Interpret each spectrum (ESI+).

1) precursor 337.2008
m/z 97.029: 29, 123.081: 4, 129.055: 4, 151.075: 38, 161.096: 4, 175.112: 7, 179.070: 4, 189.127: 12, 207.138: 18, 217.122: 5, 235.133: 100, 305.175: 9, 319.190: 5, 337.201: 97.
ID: Likely formula C19H28O5 ([M+H]+, ion C19H29O5+). (p = 0.84). It comes off at 7.9 min.
Peaks: m/z 97.029 C5H5O2+; m/z 123.081 C8H11O+; m/z 129.055 C6H9O3+; m/z 151.075 C9H11O2+; m/z 161.096 C11H13O+; m/z 175.112 C12H15O+; m/z 179.070 C10H11O3+; m/z 189.127 C13H17O+; m/z 207.138 C13H19O2+; m/z 217.122 C14H17O2+; m/z 235.133 C14H19O3+; m/z 337.201 C19H29O5+ precursor

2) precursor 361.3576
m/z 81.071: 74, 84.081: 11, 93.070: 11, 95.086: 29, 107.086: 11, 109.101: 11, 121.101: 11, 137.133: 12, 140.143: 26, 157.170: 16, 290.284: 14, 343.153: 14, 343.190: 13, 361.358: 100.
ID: Ion formula C24H45N2+; adduct and structure open. (p = 0.99). It comes off at 8.2 min.
Peaks: m/z 81.071 C6H9+; m/z 84.081 C5H10N+; m/z 93.070 C7H9+; m/z 95.086 C7H11+; m/z 107.086 C8H11+; m/z 109.101 C8H13+; m/z 137.133 C10H17+; m/z 140.143 C9H18N+; m/z 157.170 C9H21N2+; m/z 290.284 C20H36N+; m/z 361.358 C24H45N2+ precursor

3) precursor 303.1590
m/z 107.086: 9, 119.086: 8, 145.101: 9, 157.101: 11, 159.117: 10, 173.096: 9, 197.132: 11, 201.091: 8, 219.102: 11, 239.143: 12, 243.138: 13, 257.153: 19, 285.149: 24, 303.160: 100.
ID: Ion formula C18H23O4+; adduct and structure open. (p = 1.00). It comes off at 7.9 min.
Peaks: m/z 107.086 C8H11+; m/z 119.086 C9H11+; m/z 157.101 C12H13+; m/z 159.117 C12H15+; m/z 173.096 C12H13O+; m/z 197.132 C15H17+; m/z 201.091 C13H13O2+; m/z 219.102 C13H15O3+; m/z 239.143 C17H19O+; m/z 243.138 C16H19O2+; m/z 285.149 C18H21O3+; m/z 303.160 C18H23O4+ precursor

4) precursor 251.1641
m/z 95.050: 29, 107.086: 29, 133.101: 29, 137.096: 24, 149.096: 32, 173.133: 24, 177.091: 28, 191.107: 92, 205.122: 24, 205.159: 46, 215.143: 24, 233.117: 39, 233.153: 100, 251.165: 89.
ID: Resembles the [M+H-H2O]+ spectrum of artemisinin (CC1CCC2C(C)C(=O)OC3OC4(C)CCC1C32OO4, m/z 265.1434); the precursor differs by +H2 -O. That gives C15H23O3+. Probably a carbonyl reduced to CH2; the site is not known. The formula is firmer than the structure. It comes off at 7.9 min.
Peaks: m/z 95.050 C6H7O+; m/z 107.086 C8H11+; m/z 137.096 C9H13O+; m/z 149.096 C10H13O+; m/z 173.133 C13H17+; m/z 177.091 C11H13O2+; m/z 191.107 C12H15O2+; m/z 205.122 C13H17O2+; m/z 205.159 C14H21O+; m/z 215.143 C15H19O+; m/z 233.153 C15H21O2+; m/z 251.165 C15H23O3+ precursor

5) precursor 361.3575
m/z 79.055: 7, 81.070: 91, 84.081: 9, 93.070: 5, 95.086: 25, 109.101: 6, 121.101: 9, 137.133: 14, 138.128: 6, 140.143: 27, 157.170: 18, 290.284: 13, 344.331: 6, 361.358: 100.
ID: Ion formula C24H45N2+; adduct and structure open. (p = 1.00). It comes off at 8.1 min.
Peaks: m/z 79.055 C6H7+; m/z 81.070 C6H9+; m/z 84.081 C5H10N+; m/z 93.070 C7H9+; m/z 95.086 C7H11+; m/z 109.101 C8H13+; m/z 137.133 C10H17+; m/z 138.128 C9H16N+; m/z 140.143 C9H18N+; m/z 157.170 C9H21N2+; m/z 290.284 C20H36N+; m/z 344.331 C24H42N+; m/z 361.358 C24H45N2+ precursor

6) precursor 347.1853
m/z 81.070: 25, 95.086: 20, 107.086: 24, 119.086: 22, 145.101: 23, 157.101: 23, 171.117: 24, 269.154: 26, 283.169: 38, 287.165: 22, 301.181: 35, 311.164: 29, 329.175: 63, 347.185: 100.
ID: Ion formula C20H27O5+; adduct and structure open. (p = 1.00). It comes off at 8.1 min.
Peaks: m/z 81.070 C6H9+; m/z 95.086 C7H11+; m/z 107.086 C8H11+; m/z 119.086 C9H11+; m/z 157.101 C12H13+; m/z 171.117 C13H15+; m/z 269.154 C18H21O2+; m/z 283.169 C19H23O2+; m/z 287.165 C18H23O3+; m/z 301.181 C19H25O3+; m/z 311.164 C20H23O3+; m/z 329.175 C20H25O4+; m/z 347.185 C20H27O5+ precursor

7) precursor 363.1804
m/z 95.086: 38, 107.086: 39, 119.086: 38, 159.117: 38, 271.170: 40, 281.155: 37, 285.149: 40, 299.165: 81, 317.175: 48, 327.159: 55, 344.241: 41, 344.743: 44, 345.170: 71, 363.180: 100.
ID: Likely formula C20H26O6 ([M+H]+, ion C20H27O6+). (p = 0.93). It comes off at 8.0 min.
Peaks: m/z 95.086 C7H11+; m/z 107.086 C8H11+; m/z 119.086 C9H11+; m/z 159.117 C12H15+; m/z 271.170 C18H23O2+; m/z 281.155 C19H21O2+; m/z 285.149 C18H21O3+; m/z 299.165 C19H23O3+; m/z 317.175 C19H25O4+; m/z 327.159 C20H23O4+; m/z 345.170 C20H25O5+; m/z 363.180 C20H27O6+ precursor

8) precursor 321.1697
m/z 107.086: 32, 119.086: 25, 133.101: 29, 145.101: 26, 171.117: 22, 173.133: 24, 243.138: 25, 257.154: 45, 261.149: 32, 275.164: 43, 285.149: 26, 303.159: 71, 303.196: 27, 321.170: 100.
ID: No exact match. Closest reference: Burrodin, C=C1C(=O)OC2CC(C)C3C(O)CC(=O)C3(C)CC12 ([M+H]+ 265.1434), shifted by +56.0262 (+C3H4O). Ion C18H25O5+, neutral C18H24O5. The scaffold is a hypothesis. It comes off at 8.1 min.
Peaks: m/z 107.086 C8H11+; m/z 119.086 C9H11+; m/z 173.133 C13H17+; m/z 243.138 C16H19O2+; m/z 257.154 C17H21O2+; m/z 261.149 C16H21O3+; m/z 275.164 C17H23O3+; m/z 285.149 C18H21O3+; m/z 303.159 C18H23O4+; m/z 321.170 C18H25O5+ precursor

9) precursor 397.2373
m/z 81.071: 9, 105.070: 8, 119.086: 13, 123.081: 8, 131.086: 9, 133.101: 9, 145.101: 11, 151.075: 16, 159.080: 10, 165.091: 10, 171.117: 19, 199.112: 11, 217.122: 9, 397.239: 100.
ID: Level 4: C25H33O4+. It comes off at 8.0 min.
Peaks: m/z 81.071 C6H9+; m/z 105.070 C8H9+; m/z 119.086 C9H11+; m/z 123.081 C8H11O+; m/z 131.086 C10H11+; m/z 151.075 C9H11O2+; m/z 159.080 C11H11O+; m/z 165.091 C10H13O2+; m/z 171.117 C13H15+; m/z 199.112 C14H15O+; m/z 217.122 C14H17O2+; m/z 397.239 C25H33O4+ precursor

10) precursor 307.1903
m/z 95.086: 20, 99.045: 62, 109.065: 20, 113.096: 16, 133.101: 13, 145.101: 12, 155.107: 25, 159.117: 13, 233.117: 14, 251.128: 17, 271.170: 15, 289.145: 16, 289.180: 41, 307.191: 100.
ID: Ion formula C18H27O4+; adduct and structure open. (p = 1.00). It comes off at 7.9 min.
Peaks: m/z 95.086 C7H11+; m/z 99.045 C5H7O2+; m/z 109.065 C7H9O+; m/z 113.096 C7H13O+; m/z 155.107 C9H15O2+; m/z 159.117 C12H15+; m/z 233.117 C14H17O3+; m/z 251.128 C14H19O4+; m/z 271.170 C18H23O2+; m/z 289.180 C18H25O3+; m/z 307.191 C18H27O4+ precursor

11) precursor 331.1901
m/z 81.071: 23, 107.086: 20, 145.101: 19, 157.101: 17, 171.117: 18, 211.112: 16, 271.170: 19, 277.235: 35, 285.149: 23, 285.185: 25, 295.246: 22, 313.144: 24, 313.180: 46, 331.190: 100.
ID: Ion formula C20H27O4+; adduct and structure open. (p = 1.00). It comes off at 8.0 min.
Peaks: m/z 81.071 C6H9+; m/z 107.086 C8H11+; m/z 157.101 C12H13+; m/z 171.117 C13H15+; m/z 211.112 C15H15O+; m/z 271.170 C18H23O2+; m/z 285.149 C18H21O3+; m/z 285.185 C19H25O2+; m/z 313.180 C20H25O3+; m/z 331.190 C20H27O4+ precursor

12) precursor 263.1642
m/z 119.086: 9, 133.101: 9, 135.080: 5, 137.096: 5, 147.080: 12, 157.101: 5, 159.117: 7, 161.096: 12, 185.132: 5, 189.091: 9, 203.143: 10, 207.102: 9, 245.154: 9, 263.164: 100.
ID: Ion formula C16H23O3+; adduct and structure open. (p = 1.00). It comes off at 8.0 min.
Peaks: m/z 119.086 C9H11+; m/z 135.080 C9H11O+; m/z 137.096 C9H13O+; m/z 147.080 C10H11O+; m/z 157.101 C12H13+; m/z 159.117 C12H15+; m/z 161.096 C11H13O+; m/z 185.132 C14H17+; m/z 189.091 C12H13O2+; m/z 203.143 C14H19O+; m/z 207.102 C12H15O3+; m/z 245.154 C16H21O2+; m/z 263.164 C16H23O3+ precursor

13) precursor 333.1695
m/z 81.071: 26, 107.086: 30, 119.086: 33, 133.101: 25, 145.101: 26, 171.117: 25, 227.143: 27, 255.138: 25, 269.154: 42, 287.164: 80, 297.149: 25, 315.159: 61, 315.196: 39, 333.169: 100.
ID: Ion formula C19H25O5+; adduct and structure open. (p = 1.00). It comes off at 8.0 min.
Peaks: m/z 81.071 C6H9+; m/z 107.086 C8H11+; m/z 119.086 C9H11+; m/z 171.117 C13H15+; m/z 227.143 C16H19O+; m/z 255.138 C17H19O2+; m/z 269.154 C18H21O2+; m/z 287.164 C18H23O3+; m/z 297.149 C19H21O3+; m/z 315.159 C19H23O4+; m/z 333.169 C19H25O5+ precursor

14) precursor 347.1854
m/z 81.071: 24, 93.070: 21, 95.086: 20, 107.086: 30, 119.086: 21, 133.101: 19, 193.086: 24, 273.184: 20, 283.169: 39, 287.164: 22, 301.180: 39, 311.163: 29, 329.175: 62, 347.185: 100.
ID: Ion formula C20H27O5+; adduct and structure open. (p = 1.00). It comes off at 8.0 min.
Peaks: m/z 81.071 C6H9+; m/z 93.070 C7H9+; m/z 95.086 C7H11+; m/z 107.086 C8H11+; m/z 119.086 C9H11+; m/z 193.086 C11H13O3+; m/z 283.169 C19H23O2+; m/z 287.164 C18H23O3+; m/z 301.180 C19H25O3+; m/z 329.175 C20H25O4+; m/z 347.185 C20H27O5+ precursor

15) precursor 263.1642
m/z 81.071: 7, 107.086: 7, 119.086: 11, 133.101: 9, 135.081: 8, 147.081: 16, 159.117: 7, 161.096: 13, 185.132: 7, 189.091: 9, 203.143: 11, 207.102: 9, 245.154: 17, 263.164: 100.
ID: Ion formula C16H23O3+; adduct and structure open. (p = 1.00). It comes off at 7.9 min.
Peaks: m/z 81.071 C6H9+; m/z 107.086 C8H11+; m/z 119.086 C9H11+; m/z 135.081 C9H11O+; m/z 147.081 C10H11O+; m/z 159.117 C12H15+; m/z 161.096 C11H13O+; m/z 185.132 C14H17+; m/z 189.091 C12H13O2+; m/z 203.143 C14H19O+; m/z 207.102 C12H15O3+; m/z 245.154 C16H21O2+; m/z 263.164 C16H23O3+ precursor

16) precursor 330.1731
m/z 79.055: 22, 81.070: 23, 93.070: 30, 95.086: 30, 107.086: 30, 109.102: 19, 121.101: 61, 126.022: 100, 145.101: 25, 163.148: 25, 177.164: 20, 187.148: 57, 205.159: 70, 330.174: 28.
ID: Ion formula C16H28NO4S+; adduct and structure open. Class: Fatty Acyls. (p = 0.95). It comes off at 8.1 min.
Peaks: m/z 79.055 C6H7+; m/z 81.070 C6H9+; m/z 93.070 C7H9+; m/z 95.086 C7H11+; m/z 107.086 C8H11+; m/z 109.102 C8H13+; m/z 126.022 C2H8NO3S+; m/z 163.148 C12H19+; m/z 177.164 C13H21+; m/z 187.148 C14H19+; m/z 205.159 C14H21O+; m/z 330.174 C16H28NO4S+ precursor

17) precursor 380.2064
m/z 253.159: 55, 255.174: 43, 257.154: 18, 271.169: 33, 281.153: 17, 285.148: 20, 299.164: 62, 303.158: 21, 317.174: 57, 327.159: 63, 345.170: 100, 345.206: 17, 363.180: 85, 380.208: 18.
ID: Likely formula C20H26O6 ([M+NH4]+, ion C20H30NO6+). (p = 0.96). It comes off at 8.1 min.
Peaks: m/z 253.159 C18H21O+; m/z 255.174 C18H23O+; m/z 257.154 C17H21O2+; m/z 299.164 C19H23O3+; m/z 327.159 C20H23O4+; m/z 345.170 C20H25O5+; m/z 380.208 C20H30NO6+ precursor

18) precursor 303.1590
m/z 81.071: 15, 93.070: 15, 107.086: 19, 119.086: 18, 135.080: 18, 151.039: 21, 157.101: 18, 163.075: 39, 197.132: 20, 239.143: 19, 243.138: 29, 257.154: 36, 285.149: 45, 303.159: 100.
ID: Ion formula C18H23O4+; adduct and structure open. (p = 1.00). It comes off at 8.0 min.
Peaks: m/z 81.071 C6H9+; m/z 93.070 C7H9+; m/z 107.086 C8H11+; m/z 119.086 C9H11+; m/z 135.080 C9H11O+; m/z 151.039 C8H7O3+; m/z 157.101 C12H13+; m/z 163.075 C10H11O2+; m/z 197.132 C15H17+; m/z 239.143 C17H19O+; m/z 243.138 C16H19O2+; m/z 257.154 C17H21O2+; m/z 285.149 C18H21O3+; m/z 303.159 C18H23O4+ precursor

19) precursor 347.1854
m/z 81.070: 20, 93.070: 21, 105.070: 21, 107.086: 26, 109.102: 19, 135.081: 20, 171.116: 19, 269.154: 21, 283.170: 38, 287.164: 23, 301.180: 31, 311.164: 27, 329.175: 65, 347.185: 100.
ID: Ion formula C20H27O5+; adduct and structure open. (p = 1.00). It comes off at 7.9 min.
Peaks: m/z 81.070 C6H9+; m/z 93.070 C7H9+; m/z 105.070 C8H9+; m/z 107.086 C8H11+; m/z 109.102 C8H13+; m/z 135.081 C9H11O+; m/z 171.116 C13H15+; m/z 269.154 C18H21O2+; m/z 283.170 C19H23O2+; m/z 287.164 C18H23O3+; m/z 301.180 C19H25O3+; m/z 311.164 C20H23O3+; m/z 329.175 C20H25O4+; m/z 347.185 C20H27O5+ precursor

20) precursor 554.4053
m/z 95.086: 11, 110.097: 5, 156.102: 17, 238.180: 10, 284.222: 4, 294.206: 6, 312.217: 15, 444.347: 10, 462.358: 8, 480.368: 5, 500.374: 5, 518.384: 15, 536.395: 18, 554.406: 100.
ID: Likely formula C31H55NO7 ([M+H]+, ion C31H56NO7+). (p = 0.89). It comes off at 8.2 min.
Peaks: m/z 95.086 C7H11+; m/z 110.097 C7H12N+; m/z 156.102 C8H14NO2+; m/z 238.180 C14H24NO2+; m/z 294.206 C17H28NO3+; m/z 312.217 C17H30NO4+; m/z 444.347 C28H46NO3+; m/z 462.358 C28H48NO4+; m/z 480.368 C28H50NO5+; m/z 500.374 C31H50NO4+; m/z 518.384 C31H52NO5+; m/z 536.395 C31H54NO6+; m/z 554.406 C31H56NO7+ precursor

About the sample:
Source given for the study: environmental samples
Acquired on: Q Exactive
Preparation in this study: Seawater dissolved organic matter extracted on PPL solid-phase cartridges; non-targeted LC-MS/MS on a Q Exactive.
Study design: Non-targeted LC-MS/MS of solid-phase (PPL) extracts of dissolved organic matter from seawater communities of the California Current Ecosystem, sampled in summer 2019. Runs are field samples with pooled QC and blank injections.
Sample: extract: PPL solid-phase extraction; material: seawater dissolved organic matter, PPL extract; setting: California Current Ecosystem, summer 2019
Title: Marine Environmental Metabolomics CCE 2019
